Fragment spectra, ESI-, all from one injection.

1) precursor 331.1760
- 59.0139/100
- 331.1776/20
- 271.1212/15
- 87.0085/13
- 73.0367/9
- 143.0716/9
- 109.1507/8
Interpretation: Composition C16H27O7-; not identified further. (p = 0.98). Retention 16.2 min. CE 30.
Fragment ions: 331.1776 C16H27O7- precursor; 143.0716 C7H11O3- (loss of C9H16O4); 87.0085 C3H3O3-; 59.0139 C2H3O2-

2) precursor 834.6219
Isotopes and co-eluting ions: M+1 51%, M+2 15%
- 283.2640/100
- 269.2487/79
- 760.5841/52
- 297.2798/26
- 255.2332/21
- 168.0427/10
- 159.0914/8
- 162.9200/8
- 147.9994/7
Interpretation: phosphatidylcholine; PC 17:0_18:0; C43H86NO8P; [M+CH3COO]-. The spectrum gives chain length, not branching or attachment site. Retention 16.2 min. CE 30.
Fragment ions: 760.5841 C42H83NO8P- (loss of C3H6O2); 297.2798 C19H37O2-; 283.2640 C18H35O2-; 269.2487 C17H33O2-; 255.2332 C16H31O2-; 168.0427 C4H11NO4P-

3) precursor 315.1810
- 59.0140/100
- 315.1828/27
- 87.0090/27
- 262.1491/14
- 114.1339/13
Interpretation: Composition C16H27O6-; not identified further. (p = 0.92). Retention 16.2 min. CE 30.
Fragment ions: 315.1828 C16H27O6- precursor; 87.0090 C3H3O3-; 59.0140 C2H3O2-

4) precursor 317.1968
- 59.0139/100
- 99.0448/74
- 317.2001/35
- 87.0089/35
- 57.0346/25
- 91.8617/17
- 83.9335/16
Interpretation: Composition C16H29O6-; not identified further. (p = 0.98). Retention 16.2 min. CE 30.
Fragment ions: 317.2001 C16H29O6- precursor; 99.0448 C5H7O2-; 87.0089 C3H3O3-; 59.0139 C2H3O2-; 57.0346 C3H5O-

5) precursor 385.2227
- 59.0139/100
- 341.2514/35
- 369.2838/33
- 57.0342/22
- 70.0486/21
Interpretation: Composition C20H33O7-; not identified further. (p = 0.90). Retention 16.2 min. CE 30.
Fragment ions: 59.0139 C2H3O2-; 57.0342 C3H5O-

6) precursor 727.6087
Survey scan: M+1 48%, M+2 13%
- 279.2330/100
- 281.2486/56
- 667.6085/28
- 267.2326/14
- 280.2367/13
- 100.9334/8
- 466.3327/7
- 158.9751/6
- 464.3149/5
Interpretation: Not annotated. Retention 16.2 min. CE 30.

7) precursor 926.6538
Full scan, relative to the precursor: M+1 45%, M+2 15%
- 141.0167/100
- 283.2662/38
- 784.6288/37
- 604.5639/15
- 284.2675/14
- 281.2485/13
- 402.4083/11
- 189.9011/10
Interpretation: Unknown. Retention 16.2 min. CE 30.

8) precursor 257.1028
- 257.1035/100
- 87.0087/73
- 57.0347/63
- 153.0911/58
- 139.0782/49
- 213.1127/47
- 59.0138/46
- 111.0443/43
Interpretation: Composition C12H17O6-; not identified further. (p = 0.99). Retention 16.2 min. CE 30.
Fragment ions: 257.1035 C12H17O6- precursor; 213.1127 C11H17O4- (loss of CO2); 111.0443 C6H7O2- (loss of C6H10O4); 87.0087 C3H3O3- (loss of C9H14O3); 59.0138 C2H3O2- (loss of C10H14O4); 57.0347 C3H5O-

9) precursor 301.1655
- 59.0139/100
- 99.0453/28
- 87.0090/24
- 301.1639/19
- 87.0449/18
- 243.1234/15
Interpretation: Composition C15H25O6-; not identified further. (p = 0.99). Retention 16.2 min. CE 30.
Fragment ions: 301.1639 C15H25O6- precursor; 243.1234 C12H19O5- (loss of C3H6O); 99.0453 C5H7O2-; 87.0449 C4H7O2-; 87.0090 C3H3O3-; 59.0139 C2H3O2-

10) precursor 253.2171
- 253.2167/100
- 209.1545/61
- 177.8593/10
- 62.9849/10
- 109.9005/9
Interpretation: Composition C16H29O2-; not identified further. (p = 0.93). Retention 16.2 min. CE 30.
Fragment ions: 253.2167 C16H29O2- precursor; 209.1545 C13H21O2- (loss of C3H8)

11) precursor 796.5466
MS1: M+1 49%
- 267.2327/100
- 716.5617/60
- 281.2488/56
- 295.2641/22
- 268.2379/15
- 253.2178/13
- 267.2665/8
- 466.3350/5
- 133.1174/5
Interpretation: No annotation. Retention 16.2 min. CE 30.

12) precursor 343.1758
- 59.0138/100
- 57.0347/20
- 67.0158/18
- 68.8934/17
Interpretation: Composition C17H27O7-; not identified further. (p = 0.95). Retention 16.2 min. CE 30.
Fragment ions: 59.0138 C2H3O2-; 57.0347 C3H5O-

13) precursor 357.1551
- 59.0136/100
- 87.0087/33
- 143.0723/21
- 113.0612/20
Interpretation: Composition C17H25O8-; not identified further. (p = 0.95). Retention 16.2 min. CE 30.
Fragment ions: 143.0723 C7H11O3-; 113.0612 C6H9O2-; 87.0087 C3H3O3-; 59.0136 C2H3O2-

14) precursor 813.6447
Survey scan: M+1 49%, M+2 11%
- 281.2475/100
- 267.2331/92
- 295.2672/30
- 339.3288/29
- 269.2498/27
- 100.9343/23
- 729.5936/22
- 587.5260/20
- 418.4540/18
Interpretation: Unknown. Retention 16.2 min. CE 30.

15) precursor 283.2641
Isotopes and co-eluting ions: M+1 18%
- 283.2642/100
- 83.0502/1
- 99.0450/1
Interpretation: Composition C18H35O2-; not identified further. May be an in-source fragment. (p = 1.00). Retention 16.2 min. CE 30.
Fragment ions: 283.2642 C18H35O2- precursor; 99.0450 C5H7O2- (loss of C13H28); 83.0502 C5H7O-

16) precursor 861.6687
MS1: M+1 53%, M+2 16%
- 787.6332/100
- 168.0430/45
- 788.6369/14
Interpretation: [M+CH3COO]- of SM 40:1;O3, C45H91N2O7P. (p = 0.96). Retention 16.2 min. CE 30.
Fragment ions: 787.6332 C44H88N2O7P- (loss of C3H6O2); 168.0430 C4H11NO4P-

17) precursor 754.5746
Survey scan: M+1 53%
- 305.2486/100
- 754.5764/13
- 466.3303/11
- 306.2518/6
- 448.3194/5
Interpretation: Likely formula C43H82NO7P ([M-H]-, ion C43H81NO7P-). (p = 0.99). Retention 16.2 min. CE 30.
Fragment ions: 754.5764 C43H81NO7P- precursor; 466.3303 C23H49NO6P-; 448.3194 C23H47NO5P-; 305.2486 C20H33O2-

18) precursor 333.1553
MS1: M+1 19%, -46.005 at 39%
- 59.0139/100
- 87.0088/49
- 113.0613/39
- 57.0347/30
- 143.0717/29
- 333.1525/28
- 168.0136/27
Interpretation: Composition C15H25O8-; not identified further. (p = 0.98). Retention 16.2 min. CE 30.
Fragment ions: 333.1525 C15H25O8- precursor; 143.0717 C7H11O3- (loss of C8H14O5); 113.0613 C6H9O2-; 87.0088 C3H3O3-; 59.0139 C2H3O2-; 57.0347 C3H5O-

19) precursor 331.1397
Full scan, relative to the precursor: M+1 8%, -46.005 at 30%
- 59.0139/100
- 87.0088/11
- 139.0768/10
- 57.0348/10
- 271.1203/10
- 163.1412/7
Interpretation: Composition C15H23O8-; not identified further. (p = 0.99). Retention 16.2 min. CE 30.
Fragment ions: 139.0768 C8H11O2- (loss of C7H12O6); 87.0088 C3H3O3-; 59.0139 C2H3O2-; 57.0348 C3H5O-

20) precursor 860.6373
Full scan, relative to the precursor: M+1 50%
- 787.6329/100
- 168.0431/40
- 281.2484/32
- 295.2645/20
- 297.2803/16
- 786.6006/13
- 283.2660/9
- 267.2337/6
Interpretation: phosphatidylcholine; PC 18:1_19:0; C45H88NO8P; [M+CH3COO]-. Retention 16.2 min. CE 30.
Fragment ions: 786.6006 C44H85NO8P- (loss of C3H6O2); 297.2803 C19H37O2-; 295.2645 C19H35O2-; 281.2484 C18H33O2-; 267.2337 C17H31O2-; 168.0431 C4H11NO4P-

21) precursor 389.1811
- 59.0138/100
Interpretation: Composition C18H29O9-; not identified further. (p = 0.98). Retention 16.2 min. CE 30.
Fragment ions: 59.0138 C2H3O2-

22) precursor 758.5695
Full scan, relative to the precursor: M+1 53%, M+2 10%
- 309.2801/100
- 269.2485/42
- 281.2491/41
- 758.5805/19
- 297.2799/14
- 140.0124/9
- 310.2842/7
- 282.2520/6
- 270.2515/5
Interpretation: Lipid: PE 37:1 (C42H82NO8P, [M-H]-). Sum composition; the individual chains are not resolved. Retention 16.2 min. CE 30.
Fragment ions: 309.2801 C20H37O2-; 297.2799 C19H37O2-; 281.2491 C18H33O2-; 269.2485 C17H33O2-; 140.0124 C2H7NO4P-

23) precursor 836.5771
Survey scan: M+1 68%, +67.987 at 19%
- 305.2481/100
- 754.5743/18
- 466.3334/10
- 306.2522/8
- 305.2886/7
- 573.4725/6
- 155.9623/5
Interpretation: No annotation. Retention 16.2 min. CE 30.

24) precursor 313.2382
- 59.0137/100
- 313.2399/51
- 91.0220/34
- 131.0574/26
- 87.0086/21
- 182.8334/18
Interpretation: Composition C18H33O4-; not identified further. (p = 0.94). Retention 16.2 min. CE 30.
Fragment ions: 313.2399 C18H33O4- precursor; 87.0086 C3H3O3-; 59.0137 C2H3O2-

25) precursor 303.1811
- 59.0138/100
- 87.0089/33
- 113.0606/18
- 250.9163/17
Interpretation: Composition C15H27O6-; not identified further. (p = 0.98). Retention 16.2 min. CE 30.
Fragment ions: 113.0606 C6H9O2- (loss of C9H18O4); 87.0089 C3H3O3-; 59.0138 C2H3O2-

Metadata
Sample origin: Caenorhabditis elegans
Mass spectrometer: Thermo Orbitrap ID-X Tribrid
Sample: time: day 1 adult; genotype: osm-8(dr170) ptr-23(dr180) double mutant; method: negative mode lipidomics, C18; material: whole worms (day 1 adults); medium: NGM plates with OP50, 51 mM NaCl; sample source: C.Elegans tissue
Dataset: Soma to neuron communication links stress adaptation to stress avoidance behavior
